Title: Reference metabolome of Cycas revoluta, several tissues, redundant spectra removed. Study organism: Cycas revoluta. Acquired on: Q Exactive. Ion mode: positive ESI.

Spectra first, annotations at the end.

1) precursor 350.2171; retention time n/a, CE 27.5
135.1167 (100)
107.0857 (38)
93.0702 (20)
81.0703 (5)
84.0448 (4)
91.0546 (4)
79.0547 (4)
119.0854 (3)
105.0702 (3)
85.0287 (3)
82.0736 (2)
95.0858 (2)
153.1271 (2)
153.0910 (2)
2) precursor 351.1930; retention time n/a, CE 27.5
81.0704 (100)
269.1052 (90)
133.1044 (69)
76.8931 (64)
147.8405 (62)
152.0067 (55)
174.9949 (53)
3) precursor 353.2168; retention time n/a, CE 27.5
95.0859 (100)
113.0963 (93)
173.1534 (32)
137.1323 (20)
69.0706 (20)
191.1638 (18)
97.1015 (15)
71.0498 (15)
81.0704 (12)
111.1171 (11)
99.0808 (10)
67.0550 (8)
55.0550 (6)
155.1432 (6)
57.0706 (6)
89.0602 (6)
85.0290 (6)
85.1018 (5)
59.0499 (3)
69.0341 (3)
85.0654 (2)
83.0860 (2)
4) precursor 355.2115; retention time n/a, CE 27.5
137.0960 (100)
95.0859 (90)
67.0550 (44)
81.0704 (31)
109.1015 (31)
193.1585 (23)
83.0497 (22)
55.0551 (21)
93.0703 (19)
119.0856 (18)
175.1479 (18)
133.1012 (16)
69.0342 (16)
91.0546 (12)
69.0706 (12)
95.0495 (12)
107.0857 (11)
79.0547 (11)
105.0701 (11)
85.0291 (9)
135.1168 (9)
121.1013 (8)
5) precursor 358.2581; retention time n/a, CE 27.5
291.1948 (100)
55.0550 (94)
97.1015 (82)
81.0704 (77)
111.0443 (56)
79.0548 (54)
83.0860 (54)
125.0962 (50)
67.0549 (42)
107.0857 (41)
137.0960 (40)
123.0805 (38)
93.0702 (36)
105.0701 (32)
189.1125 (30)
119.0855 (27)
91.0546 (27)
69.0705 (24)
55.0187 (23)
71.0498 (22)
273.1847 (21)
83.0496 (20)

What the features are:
1 (350.2171): Ion C16H32NO7+, likely [M+NH4]+ of C16H28O7; structure open. Likely class: Prenol lipids.
Peak assignments: m/z 81.0703 C6H9+; m/z 91.0546 C7H7+; m/z 93.0702 C7H9+; m/z 107.0857 C8H11+; m/z 135.1167 C10H15+
2 (351.1930): No confident match or formula.
3 (353.2168): Ion C16H33O8+, likely [M+H]+ of C16H32O8; structure open. Likely class: Fatty Acyls.
Peak assignments: m/z 55.0550 C4H7+; m/z 57.0706 C4H9+; m/z 67.0550 C5H7+; m/z 69.0706 C5H9+; m/z 71.0498 C4H7O+; m/z 81.0704 C6H9+; m/z 85.0290 C4H5O2+; m/z 85.1018 C6H13+; m/z 89.0602 C4H9O2+; m/z 95.0859 C7H11+; m/z 97.1015 C7H13+; m/z 99.0808 C6H11O+; m/z 111.1171 C8H15+; m/z 113.0963 C7H13O+; m/z 137.1323 C10H17+; m/z 155.1432 C10H19O+; m/z 173.1534 C10H21O2+; m/z 191.1638 C10H23O3+
4 (355.2115): Ion formula C19H31O6+; adduct and structure open.
Peak assignments: m/z 55.0551 C4H7+; m/z 67.0550 C5H7+; m/z 69.0342 C4H5O+; m/z 69.0706 C5H9+; m/z 79.0547 C6H7+; m/z 81.0704 C6H9+; m/z 83.0497 C5H7O+; m/z 85.0291 C4H5O2+; m/z 91.0546 C7H7+; m/z 93.0703 C7H9+; m/z 95.0495 C6H7O+; m/z 95.0859 C7H11+; m/z 105.0701 C8H9+; m/z 107.0857 C8H11+; m/z 109.1015 C8H13+; m/z 119.0856 C9H11+; m/z 121.1013 C9H13+; m/z 133.1012 C10H13+; m/z 135.1168 C10H15+; m/z 137.0960 C9H13O+; m/z 175.1479 C13H19+; m/z 193.1585 C13H21O+
5 (358.2581): Ion C19H36NO5+, likely [M+NH4]+ of C19H32O5; structure open. Estimated probability 0.95.
Peak assignments: m/z 55.0187 C3H3O+; m/z 55.0550 C4H7+; m/z 67.0549 C5H7+; m/z 69.0705 C5H9+; m/z 71.0498 C4H7O+; m/z 79.0548 C6H7+; m/z 81.0704 C6H9+; m/z 83.0496 C5H7O+; m/z 83.0860 C6H11+; m/z 91.0546 C7H7+; m/z 93.0702 C7H9+; m/z 97.1015 C7H13+; m/z 105.0701 C8H9+; m/z 107.0857 C8H11+; m/z 111.0443 C6H7O2+; m/z 119.0855 C9H11+; m/z 123.0805 C8H11O+; m/z 125.0962 C8H13O+; m/z 137.0960 C9H13O+; m/z 189.1125 C9H17O4+; m/z 273.1847 C18H25O2+; m/z 291.1948 C18H27O3+
